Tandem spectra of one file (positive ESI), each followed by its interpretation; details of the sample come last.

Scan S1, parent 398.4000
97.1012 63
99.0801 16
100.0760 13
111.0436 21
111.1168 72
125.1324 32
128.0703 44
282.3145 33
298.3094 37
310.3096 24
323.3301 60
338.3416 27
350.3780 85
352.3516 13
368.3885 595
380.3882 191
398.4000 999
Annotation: Tentative composition C25H52NO2+. tR 39.7 min.
Peak formulas, by exact mass: 97.1012: C7H13+; 111.1168: C8H15+; 125.1324: C9H17+; 282.3145: C19H40N+; 298.3094: C19H40NO+; 310.3096: C20H40NO+ (C5H12O lost); 323.3301: C22H43O+ (C3H9NO lost); 338.3416: C22H44NO+ (C3H8O lost); 350.3780: C24H48N+ (CH4O2 lost); 368.3885: C24H50NO+ (CH2O lost); 380.3882: C25H50NO+ (H2O lost); 398.4000: precursor

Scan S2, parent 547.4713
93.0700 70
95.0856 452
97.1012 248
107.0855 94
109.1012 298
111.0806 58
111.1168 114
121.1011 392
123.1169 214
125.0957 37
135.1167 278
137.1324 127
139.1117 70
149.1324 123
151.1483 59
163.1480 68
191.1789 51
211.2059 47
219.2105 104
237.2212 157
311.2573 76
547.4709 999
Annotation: Ion C35H63O4+, likely [M+H-H2O]+ of C35H64O5; structure open. Likely class: Glycerolipids. tR 39.8 min.
Peak formulas, by exact mass: 93.0700: C7H9+; 95.0856: C7H11+; 97.1012: C7H13+; 107.0855: C8H11+; 109.1012: C8H13+; 111.0806: C7H11O+; 111.1168: C8H15+; 121.1011: C9H13+; 123.1169: C9H15+; 125.0957: C8H13O+; 135.1167: C10H15+; 137.1324: C10H17+; 139.1117: C9H15O+; 149.1324: C11H17+; 151.1483: C11H19+; 163.1480: C12H19+; 191.1789: C14H23+; 211.2059: C14H27O+; 219.2105: C16H27+; 237.2212: C16H29O+; 311.2573: C19H35O3+; 547.4709: precursor

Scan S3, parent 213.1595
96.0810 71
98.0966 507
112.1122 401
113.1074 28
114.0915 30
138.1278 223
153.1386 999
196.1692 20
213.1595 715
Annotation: Ion C11H21N2O2+, likely [M+H]+ of C11H20N2O2; structure open. tR 39.9 min.
Peak formulas, by exact mass: 96.0810: C6H10N+; 98.0966: C6H12N+; 112.1122: C7H14N+; 138.1278: C9H16N+ (C2H5NO2 lost); 153.1386: C9H17N2+ (C2H4O2 lost); 213.1595: precursor

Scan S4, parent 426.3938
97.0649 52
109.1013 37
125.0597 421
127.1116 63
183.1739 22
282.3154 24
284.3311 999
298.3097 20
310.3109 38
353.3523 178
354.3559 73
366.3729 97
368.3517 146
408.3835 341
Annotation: Ion C26H52NO3+, likely [M+H]+ of C26H51NO3; structure open. tR 39.9 min.
Peak formulas, by exact mass: 97.0649: C6H9O+; 125.0597: C7H9O2+; 127.1116: C8H15O+; 284.3311: C19H42N+; 366.3729: C24H48NO+ (C2H4O2 lost); 368.3517: C23H46NO2+ (C3H6O lost); 408.3835: C26H50NO2+ (H2O lost)

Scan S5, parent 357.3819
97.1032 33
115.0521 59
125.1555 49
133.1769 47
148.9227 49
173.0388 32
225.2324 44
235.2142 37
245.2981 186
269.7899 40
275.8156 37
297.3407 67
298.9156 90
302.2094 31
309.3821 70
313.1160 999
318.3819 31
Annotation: Not annotated. tR 40.4 min.

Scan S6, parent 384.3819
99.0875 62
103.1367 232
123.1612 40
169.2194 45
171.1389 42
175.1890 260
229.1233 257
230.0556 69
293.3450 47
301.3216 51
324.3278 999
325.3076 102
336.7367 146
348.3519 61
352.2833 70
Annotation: Composition C24H50NO2+; not identified further. tR 40.5 min.
Peak formulas, by exact mass: 171.1389: C10H19O2+; 324.3278: C21H42NO+ (C3H8O lost); 325.3076: C21H41O2+ (C3H9N lost)

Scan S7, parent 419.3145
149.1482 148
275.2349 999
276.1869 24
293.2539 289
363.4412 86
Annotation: Composition C26H43O4+; not identified further. tR 41.1 min.
Peak formulas, by exact mass: 275.2349: C19H31O+

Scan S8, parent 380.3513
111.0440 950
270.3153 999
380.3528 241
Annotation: Ion C24H46NO2+, likely [M+H]+ of C24H45NO2; structure open. tR 41.2 min.
Possible structures for C24H45NO2 [M+H]+ (probability): 23% CCCCCCCCCCCCCCCCCCNCc1ccc(CO)o1 (in silico); 77% something else
Peak formulas, by exact mass: 111.0440: C6H7O2+; 270.3153: C18H40N+; 380.3528: precursor

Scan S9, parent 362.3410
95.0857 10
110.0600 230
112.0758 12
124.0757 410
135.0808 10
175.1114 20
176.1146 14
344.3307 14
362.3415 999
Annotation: Ion C24H44NO+, likely [M+H]+ of C24H43NO; structure open. tR 41.4 min.
Possible structures for C24H43NO [M+H]+ (probability): 8% 4-(octadecylamino)phenol, CCCCCCCCCCCCCCCCCCNc1ccc(O)cc1 (in silico); 6% 2-(octadecylamino)phenol, CCCCCCCCCCCCCCCCCCNc1ccccc1O; 86% something else
Peak formulas, by exact mass: 110.0600: C6H8NO+; 124.0757: C7H10NO+; 175.1114: C12H15O+; 362.3415: precursor

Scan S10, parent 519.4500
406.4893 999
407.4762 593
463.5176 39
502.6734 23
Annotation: Not annotated. tR 42.9 min.

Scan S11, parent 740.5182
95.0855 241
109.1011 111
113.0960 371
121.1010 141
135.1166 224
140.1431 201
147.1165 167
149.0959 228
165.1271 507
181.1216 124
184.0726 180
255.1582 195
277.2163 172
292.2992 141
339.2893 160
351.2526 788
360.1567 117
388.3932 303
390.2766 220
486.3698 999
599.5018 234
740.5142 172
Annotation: Composition C41H75NO8P+; not identified further. Likely class: Glycerophospholipids. tR 44.1 min.
Peak formulas, by exact mass: 95.0855: C7H11+; 109.1011: C8H13+; 113.0960: C7H13O+; 121.1010: C9H13+; 135.1166: C10H15+; 140.1431: C9H18N+; 147.1165: C11H15+; 149.0959: C10H13O+; 165.1271: C11H17O+; 181.1216: C11H17O2+; 184.0726: C5H15NO4P+; 255.1582: C14H23O4+; 277.2163: C18H29O2+; 292.2992: C20H38N+; 339.2893: C21H39O3+; 351.2526: C21H35O4+; 388.3932: C27H50N+; 486.3698: C27H53NO4P+; 599.5018: C39H67O4+; 740.5142: precursor

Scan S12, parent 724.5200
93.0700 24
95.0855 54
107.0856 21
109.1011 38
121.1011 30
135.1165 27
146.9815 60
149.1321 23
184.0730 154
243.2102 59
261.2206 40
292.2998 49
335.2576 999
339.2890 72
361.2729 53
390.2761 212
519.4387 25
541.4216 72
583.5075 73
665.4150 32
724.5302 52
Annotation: Composition C41H75NO7P+; not identified further. Likely class: Glycerophospholipids. tR 44.1 min.
Peak formulas, by exact mass: 95.0855: C7H11+; 184.0730: C5H15NO4P+; 243.2102: C18H27+; 261.2206: C18H29O+; 292.2998: C20H38N+; 335.2576: C21H35O3+; 339.2890: C21H39O3+; 361.2729: C23H37O3+; 390.2761: C20H41NO4P+; 583.5075: C39H67O3+; 724.5302: precursor

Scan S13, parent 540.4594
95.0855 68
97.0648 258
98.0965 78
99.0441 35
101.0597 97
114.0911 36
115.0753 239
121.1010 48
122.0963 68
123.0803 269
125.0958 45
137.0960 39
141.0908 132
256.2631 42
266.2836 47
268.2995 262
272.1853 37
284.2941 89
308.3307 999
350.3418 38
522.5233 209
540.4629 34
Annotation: Composition C32H62NO5+; not identified further. tR 45.0 min.
Peak formulas, by exact mass: 95.0855: C7H11+; 97.0648: C6H9O+; 98.0965: C6H12N+; 101.0597: C5H9O2+; 115.0753: C6H11O2+; 121.1010: C9H13+; 122.0963: C8H12N+; 123.0803: C8H11O+; 125.0958: C8H13O+; 141.0908: C8H13O2+; 256.2631: C16H34NO+; 266.2836: C18H36N+; 268.2995: C18H38N+; 284.2941: C18H38NO+; 308.3307: C21H42N+; 540.4629: precursor

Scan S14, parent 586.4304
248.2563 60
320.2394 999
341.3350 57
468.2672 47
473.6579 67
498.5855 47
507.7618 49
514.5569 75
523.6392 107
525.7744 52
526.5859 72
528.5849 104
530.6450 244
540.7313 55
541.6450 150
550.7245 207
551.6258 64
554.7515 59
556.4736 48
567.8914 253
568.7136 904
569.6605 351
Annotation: No confident match or formula. tR 45.1 min.

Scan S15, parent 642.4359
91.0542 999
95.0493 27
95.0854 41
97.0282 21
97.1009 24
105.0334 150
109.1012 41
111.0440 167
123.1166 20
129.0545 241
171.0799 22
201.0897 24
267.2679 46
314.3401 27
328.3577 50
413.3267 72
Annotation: Ion C38H60NO7+, likely [M+NH4]+ of C38H56O7; structure open. tR 45.3 min.
Possible structures for C38H56O7 [M+NH4]+ (probability): 7% CCCCCCCCCCCCCCCCCC(=O)OCC(O)C1OC(c2ccccc2)OC2COC(c3ccccc3)OC21; 4% CC(C)CCCCCCCCCCCCCCC(=O)OCC(O)C1OC(c2ccccc2)OC2COC(c3ccccc3)OC21; 89% something else
Peak formulas, by exact mass: 91.0542: C7H7+; 95.0854: C7H11+; 105.0334: C7H5O+; 109.1012: C8H13+; 111.0440: C6H7O2+; 129.0545: C6H9O3+; 267.2679: C18H35O+; 328.3577: C21H46NO+; 413.3267: C24H45O5+

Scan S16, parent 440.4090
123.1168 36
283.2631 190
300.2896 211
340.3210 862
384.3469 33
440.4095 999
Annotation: Ion C27H54NO3+, likely [M+H]+ of C27H53NO3; structure open. tR 45.5 min.
Possible structures for C27H53NO3 [M+H]+ (probability): 20% CCCCCCCCCCCCCCCC(=O)OCCN1C(C)(C)CC(O)CC1(C)C (in silico); 80% something else
Peak formulas, by exact mass: 123.1168: C9H15+; 283.2631: C18H35O2+; 300.2896: C18H38NO2+; 340.3210: C21H42NO2+; 440.4095: precursor

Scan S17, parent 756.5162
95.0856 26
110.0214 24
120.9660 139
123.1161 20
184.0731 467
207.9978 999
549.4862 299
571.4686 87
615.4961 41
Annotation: No annotation. tR 45.7 min.

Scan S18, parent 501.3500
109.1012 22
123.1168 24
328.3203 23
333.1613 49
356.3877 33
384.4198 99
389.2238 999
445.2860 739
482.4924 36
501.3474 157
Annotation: Ion C31H50O3P+, likely [M+H]+ of C31H49O3P; structure open. Likely class: Benzene and substituted derivatives. tR 45.9 min.
Peak formulas, by exact mass: 333.1613: C19H26O3P+; 389.2238: C23H34O3P+; 445.2860: C27H42O3P+ (C4H8 lost); 501.3474: precursor

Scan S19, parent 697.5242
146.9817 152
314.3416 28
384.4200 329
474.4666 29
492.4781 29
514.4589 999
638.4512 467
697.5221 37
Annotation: Lipid SM 32:1;O2 (C37H75N2O6P, [M+Na]+); chains and positions are not fixed. tR 45.9 min.
Peak formulas, by exact mass: 146.9817: C2H5NaO4P+; 384.4200: C25H54NO+; 638.4512: C34H66NNaO6P+ (C3H9N lost); 697.5221: precursor

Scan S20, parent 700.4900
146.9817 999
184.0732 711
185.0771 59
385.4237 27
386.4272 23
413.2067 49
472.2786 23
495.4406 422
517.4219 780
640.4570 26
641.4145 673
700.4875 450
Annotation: Tentative: PC 14:0_14:0 (C36H72NO8P, [M+Na]+). (phosphatidylcholine). tR 46.8 min.
Peak formulas, by exact mass: 146.9817: C2H5NaO4P+; 413.2067: C19H35NaO6P+; 472.2786: C22H44NNaO6P+; 641.4145: C33H63NaO8P+ (C3H9N lost); 700.4875: precursor

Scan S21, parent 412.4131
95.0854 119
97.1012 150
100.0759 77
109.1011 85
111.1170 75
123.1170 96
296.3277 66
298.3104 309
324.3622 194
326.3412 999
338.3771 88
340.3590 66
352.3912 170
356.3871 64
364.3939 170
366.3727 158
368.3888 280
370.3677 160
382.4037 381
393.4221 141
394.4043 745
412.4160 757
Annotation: Ion C26H54NO2+, likely [M+H]+ of C26H53NO2; structure open. tR 46.9 min.
Peak formulas, by exact mass: 95.0854: C7H11+; 97.1012: C7H13+; 100.0759: C5H10NO+; 109.1011: C8H13+; 111.1170: C8H15+; 123.1170: C9H15+; 298.3104: C19H40NO+; 324.3622: C22H46N+ (C4H8O2 lost); 326.3412: C21H44NO+ (C5H10O lost); 338.3771: C23H48N+ (C3H6O2 lost); 340.3590: C22H46NO+ (C4H8O lost); 352.3912: C24H50N+ (C2H4O2 lost); 356.3871: C23H50NO+ (C3H4O lost); 364.3939: C25H50N+ (CH4O2 lost); 366.3727: C24H48NO+ (C2H6O lost); 368.3888: C24H50NO+ (C2H4O lost); 370.3677: C23H48NO2+ (C3H6 lost); 382.4037: C25H52NO+ (CH2O lost); 394.4043: C26H52NO+ (H2O lost); 412.4160: precursor

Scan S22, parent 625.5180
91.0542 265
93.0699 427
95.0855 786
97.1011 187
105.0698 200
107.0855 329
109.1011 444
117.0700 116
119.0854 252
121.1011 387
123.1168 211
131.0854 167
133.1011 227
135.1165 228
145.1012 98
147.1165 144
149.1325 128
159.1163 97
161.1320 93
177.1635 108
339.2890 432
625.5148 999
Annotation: Ion C41H69O4+, likely [M+H-H2O]+ of C41H70O5; structure open. Likely class: Glycerolipids. tR 47.1 min.
Peak formulas, by exact mass: 91.0542: C7H7+; 93.0699: C7H9+; 95.0855: C7H11+; 97.1011: C7H13+; 105.0698: C8H9+; 107.0855: C8H11+; 109.1011: C8H13+; 117.0700: C9H9+; 119.0854: C9H11+; 121.1011: C9H13+; 123.1168: C9H15+; 131.0854: C10H11+; 133.1011: C10H13+; 135.1165: C10H15+; 145.1012: C11H13+; 147.1165: C11H15+; 149.1325: C11H17+; 159.1163: C12H15+; 161.1320: C12H17+; 177.1635: C13H21+; 339.2890: C21H39O3+; 625.5148: precursor

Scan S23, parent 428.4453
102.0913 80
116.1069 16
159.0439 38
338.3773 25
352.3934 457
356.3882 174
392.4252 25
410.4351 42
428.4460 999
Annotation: Composition C27H58NO2+; not identified further. tR 47.7 min.
Peak formulas, by exact mass: 102.0913: C5H12NO+; 338.3773: C23H48N+ (C4H10O2 lost); 352.3934: C24H50N+ (C3H8O2 lost); 356.3882: C23H50NO+ (C4H8O lost); 392.4252: C27H54N+ (2 H2O lost); 410.4351: C27H56NO+ (H2O lost); 428.4460: precursor

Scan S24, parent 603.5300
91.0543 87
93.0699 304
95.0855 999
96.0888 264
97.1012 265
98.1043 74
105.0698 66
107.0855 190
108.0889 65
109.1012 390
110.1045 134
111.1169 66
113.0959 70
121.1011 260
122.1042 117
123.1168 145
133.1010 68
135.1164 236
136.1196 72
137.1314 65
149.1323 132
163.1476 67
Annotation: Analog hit: DG 34:1 | [M+H-H2O]+ | delta +26.0157 | +C2H2. That gives C39H71O4+. The link is tentative. tR 47.8 min.
Peak formulas, by exact mass: 93.0699: C7H9+; 95.0855: C7H11+; 97.1012: C7H13+; 105.0698: C8H9+; 107.0855: C8H11+; 109.1012: C8H13+; 111.1169: C8H15+; 121.1011: C9H13+; 123.1168: C9H15+; 133.1010: C10H13+; 135.1164: C10H15+; 137.1314: C10H17+; 149.1323: C11H17+; 163.1476: C12H19+

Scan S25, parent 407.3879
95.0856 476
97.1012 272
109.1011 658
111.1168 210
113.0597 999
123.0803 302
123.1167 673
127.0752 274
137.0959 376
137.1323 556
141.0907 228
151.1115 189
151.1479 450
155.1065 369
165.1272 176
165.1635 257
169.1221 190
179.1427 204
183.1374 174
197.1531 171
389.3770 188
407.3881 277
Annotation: Composition C27H51O2+; not identified further. tR 48.2 min.
Peak formulas, by exact mass: 95.0856: C7H11+; 97.1012: C7H13+; 109.1011: C8H13+; 111.1168: C8H15+; 113.0597: C6H9O2+; 123.0803: C8H11O+; 123.1167: C9H15+; 127.0752: C7H11O2+; 137.0959: C9H13O+; 137.1323: C10H17+; 141.0907: C8H13O2+; 151.1115: C10H15O+; 151.1479: C11H19+; 155.1065: C9H15O2+; 165.1272: C11H17O+; 165.1635: C12H21+; 169.1221: C10H17O2+; 179.1427: C12H19O+; 183.1374: C11H19O2+; 197.1531: C12H21O2+; 389.3770: C27H49O+ (H2O lost); 407.3881: precursor

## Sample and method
Source: Homo sapiens
MS platform: LTQ Orbitrap Velos
Study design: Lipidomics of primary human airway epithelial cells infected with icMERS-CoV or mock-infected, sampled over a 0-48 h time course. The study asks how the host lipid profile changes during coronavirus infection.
Treatment: mock infection
Method: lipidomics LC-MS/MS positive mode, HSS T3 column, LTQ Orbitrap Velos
Material: primary human airway epithelial cells
Time: 12 h
Study: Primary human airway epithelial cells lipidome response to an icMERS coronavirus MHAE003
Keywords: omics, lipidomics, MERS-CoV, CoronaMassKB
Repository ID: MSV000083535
